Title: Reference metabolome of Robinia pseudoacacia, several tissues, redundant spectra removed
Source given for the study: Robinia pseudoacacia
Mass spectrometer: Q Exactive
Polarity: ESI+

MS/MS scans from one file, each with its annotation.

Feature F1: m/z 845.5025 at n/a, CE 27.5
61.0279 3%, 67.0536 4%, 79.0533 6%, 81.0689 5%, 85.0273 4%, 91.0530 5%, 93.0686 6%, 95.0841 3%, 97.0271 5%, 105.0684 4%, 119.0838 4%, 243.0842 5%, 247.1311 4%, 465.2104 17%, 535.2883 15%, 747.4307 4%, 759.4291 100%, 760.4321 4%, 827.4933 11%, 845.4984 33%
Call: Not annotated.

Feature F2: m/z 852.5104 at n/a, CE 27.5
67.0551 44% C5H7+, 69.0343 9% C4H5O+, 69.0707 25% C5H9+, 79.0550 32% C6H7+, 81.0343 9% C5H5O+, 81.0706 46% C6H9+, 83.0499 8% C5H7O+, 83.0862 10% C6H11+, 91.0549 42% C7H7+, 93.0705 31% C7H9+, 95.0497 15% C6H7O+, 95.0861 16% C7H11+, 97.0290 9% C5H5O2+, 97.1017 10% C7H13+, 105.0704 33% C8H9+, 107.0496 12% C7H7O+, 107.0860 27% C8H11+, 109.1016 27% C8H13+, 117.0702 11% C9H9+, 119.0858 16% C9H11+, 121.0650 9% C8H9O+, 131.0859 13% C10H11+, 133.1014 38% C10H13+, 135.0807 9% C9H11O+, 145.1014 10% C11H13+, 147.0804 10% C10H11O+, 151.1120 15% C10H15O+, 223.1328 15% C13H19O3+, 253.1437 56% C14H21O4+, 273.1851 34% C18H25O2+, 291.1956 100% C18H27O3+, 347.2216 13% C21H31O4+, 365.2325 47% C21H33O5+, 561.3425 16% C32H49O8+, 637.4104 13%, 655.4216 37% C39H59O8+
Call: Ion C45H74NO14+, likely [M+NH4]+ of C45H70O14; structure open. Confidence 0.91.

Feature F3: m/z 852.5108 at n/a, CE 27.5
67.0551 46% C5H7+, 69.0344 11% C4H5O+, 69.0707 26% C5H9+, 79.0550 34% C6H7+, 81.0342 8% C5H5O+, 81.0706 47% C6H9+, 83.0499 8% C5H7O+, 83.0862 10% C6H11+, 91.0549 42% C7H7+, 93.0705 31% C7H9+, 95.0499 11% C6H7O+, 95.0861 18% C7H11+, 97.0291 8% C5H5O2+, 97.1018 9% C7H13+, 105.0704 34% C8H9+, 107.0497 10% C7H7O+, 107.0861 29% C8H11+, 109.1016 33% C8H13+, 117.0704 10% C9H9+, 119.0859 15% C9H11+, 121.0653 8% C8H9O+, 121.1015 8% C9H13+, 131.0858 13% C10H11+, 133.1014 44% C10H13+, 145.1014 8% C11H13+, 147.0806 8% C10H11O+, 151.1119 18% C10H15O+, 223.1328 12% C13H19O3+, 253.1437 83% C14H21O4+, 273.1851 31% C18H25O2+, 291.1956 100% C18H27O3+, 347.2226 10% C21H31O4+, 365.2326 48% C21H33O5+, 561.3425 24% C32H49O8+, 637.4116 9%, 655.4208 34% C39H59O8+
Call: Ion C45H74NO14+, likely [M+NH4]+ of C45H70O14; structure open. Confidence 0.93.

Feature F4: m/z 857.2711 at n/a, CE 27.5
85.0291 4%, 242.0574 7%, 270.0524 8%, 285.0758 100% C16H13O5+, 447.1288 3%, 579.1708 7% C27H31O14+
Call: Ion C38H49O22+, likely [M+H]+ of C38H48O22; structure open. Confidence 0.99.

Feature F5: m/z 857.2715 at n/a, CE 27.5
71.0499 3%, 73.0292 5% C3H5O2+, 85.0291 6% C4H5O2+, 97.0290 3%, 242.0574 5%, 270.0523 7%, 285.0757 100% C16H13O5+, 579.1708 11% C27H31O14+
Call: Ion C38H49O22+, likely [M+H]+ of C38H48O22; structure open. Likely class: Flavonoids. Confidence 0.99.

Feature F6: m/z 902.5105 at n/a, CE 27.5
67.0551 29% C5H7+, 69.0707 9% C5H9+, 79.0549 28% C6H7+, 81.0706 32% C6H9+, 83.0862 8% C6H11+, 85.0289 3%, 91.0548 14% C7H7+, 93.0705 39% C7H9+, 95.0498 5% C6H7O+, 95.0861 42% C7H11+, 97.0289 5% C5H5O2+, 97.0653 3%, 99.0447 3%, 105.0704 9% C8H9+, 107.0496 7% C7H7O+, 107.0860 29% C8H11+, 109.1015 11% C8H13+, 117.0702 9% C9H9+, 119.0858 13% C9H11+, 121.0651 5% C8H9O+, 121.1015 20% C9H13+, 131.0858 4% C10H11+, 133.1014 5% C10H13+, 135.1170 47% C10H15+, 145.1013 26% C11H13+, 149.1325 4%, 163.1118 52% C11H15O+, 181.1225 10% C11H17O2+, 227.1279 64% C12H19O4+, 261.2215 7% C18H29O+, 283.1540 100% C15H23O5+, 335.2581 84% C21H35O3+, 543.3682 100% C33H51O6+
Call: Ion C45H76NO17+, likely [M+NH4]+ of C45H72O17; structure open. Confidence 0.93.

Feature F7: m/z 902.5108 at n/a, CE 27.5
67.0550 33% C5H7+, 69.0707 10% C5H9+, 79.0549 29% C6H7+, 81.0706 37% C6H9+, 83.0862 8% C6H11+, 91.0548 13% C7H7+, 93.0704 41% C7H9+, 95.0497 5% C6H7O+, 95.0861 43% C7H11+, 97.0289 4% C5H5O2+, 97.0652 3%, 105.0703 10% C8H9+, 107.0496 4% C7H7O+, 107.0859 27% C8H11+, 109.1015 11% C8H13+, 117.0702 7% C9H9+, 119.0858 12% C9H11+, 121.0651 4%, 121.1014 19% C9H13+, 131.0856 5% C10H11+, 133.1013 6% C10H13+, 135.1169 39% C10H15+, 145.1012 23% C11H13+, 147.1170 3%, 149.1328 3%, 163.1118 45% C11H15O+, 181.1223 8% C11H17O2+, 227.1278 48% C12H19O4+, 261.2214 7% C18H29O+, 283.1540 53% C15H23O5+, 335.2579 97% C21H35O3+, 543.3680 100% C33H51O6+
Call: Ion C45H76NO17+, likely [M+NH4]+ of C45H72O17; structure open. Confidence 0.93.

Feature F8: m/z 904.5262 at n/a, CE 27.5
67.0551 45% C5H7+, 69.0707 13% C5H9+, 79.0550 39% C6H7+, 81.0342 56% C5H5O+, 81.0706 52% C6H9+, 83.0498 14% C5H7O+, 83.0862 20% C6H11+, 85.0291 33% C4H5O2+, 91.0396 9% C3H7O3+, 91.0548 38% C7H7+, 93.0705 40% C7H9+, 95.0497 24% C6H7O+, 95.0861 35% C7H11+, 97.0290 12% C5H5O2+, 105.0703 28% C8H9+, 107.0496 7% C7H7O+, 107.0860 20% C8H11+, 109.1016 14% C8H13+, 111.0808 9% C7H11O+, 119.0858 24% C9H11+, 121.1014 19% C9H13+, 129.0702 10% C10H9+, 131.0857 18% C10H11+, 133.1014 13% C10H13+, 135.1168 10% C10H15+, 147.1170 17% C11H15+, 157.1013 13% C12H13+, 175.1119 13% C12H15O+, 193.1225 36% C12H17O2+, 211.1330 55% C12H19O3+, 261.2216 10% C18H29O+, 267.1591 17% C15H23O4+, 285.1696 67% C15H25O5+, 335.2580 64% C21H35O3+, 527.3732 18% C33H51O5+, 545.3839 100% C33H53O6+
Call: Ion C45H78NO17+, likely [M+NH4]+ of C45H74O17; structure open. Confidence 0.97.
